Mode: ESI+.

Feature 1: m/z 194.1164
51.0225 <100> [C4H3+ (C7H13NO2 lost)]
55.0166 <13> [C3H3O+ (C8H13NO lost)]
55.9028 <8>
56.0504 <20> [C3H6N+ (C8H10O2 lost)]
58.0629 <18>
63.0211 <18> [C5H3+ (C6H13NO2 lost)]
63.9472 <9>
65.0385 <10> [C5H5+ (C6H11NO2 lost)]
68.9926 <10>
69.9407 <3>
75.0243 <14>
76.0280 <6>
77.0382 <62> [C6H5+ (C5H11NO2 lost)]
78.0888 <3>
79.0541 <4>
88.9927 <9>
89.0388 <18> [C7H5+ (C4H11NO2 lost)]
Annotation: The ion is C11H16NO2+. Retention 1.3 min.

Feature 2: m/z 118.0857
56.0492 <20> [C3H6N+ (C2H6O2 lost)]
58.0642 <100> [C3H8N+ (C2H4O2 lost)]
59.9300 <10>
62.9254 <21>
72.9374 <5>
Annotation: The ion is C5H12NO2+. Retention 1.0 min.

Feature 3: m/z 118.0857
56.0501 <5> [C3H6N+ (C2H6O2 lost)]
58.0650 <100> [C3H8N+ (C2H4O2 lost)]
58.9287 <12>
72.9333 <16>
74.0152 <9>
Annotation: The ion is C5H12NO2+. Retention 0.9 min.

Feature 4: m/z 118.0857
52.0171 <13> [C3H2N+ (C2H10O2 lost)]
58.0647 <100> [C3H8N+ (C2H4O2 lost)]
62.0149 <10>
78.0337 <4>
89.0362 <16>
Annotation: The ion is C5H12NO2+. Retention 1.6 min.

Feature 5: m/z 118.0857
50.0142 <4>
51.0216 <49> [C4H3+ (CH9NO2 lost)]
55.9311 <14>
56.0480 <28> [C3H6N+ (C2H6O2 lost)]
58.0647 <100> [C3H8N+ (C2H4O2 lost)]
Annotation: The ion is C5H12NO2+. Retention 1.2 min.

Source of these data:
Source: Antarctic bacteria
Instrument: Agilent QTOF
Study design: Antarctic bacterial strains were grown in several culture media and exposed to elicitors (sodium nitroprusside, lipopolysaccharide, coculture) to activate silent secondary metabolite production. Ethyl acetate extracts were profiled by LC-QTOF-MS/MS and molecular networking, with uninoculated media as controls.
Medium: ES
Treatment: lipopolysaccharide (LPS)
Project: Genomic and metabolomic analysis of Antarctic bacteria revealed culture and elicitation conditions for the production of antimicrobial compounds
Keywords: Metabolome, Antarctic, Bacteria
MassIVE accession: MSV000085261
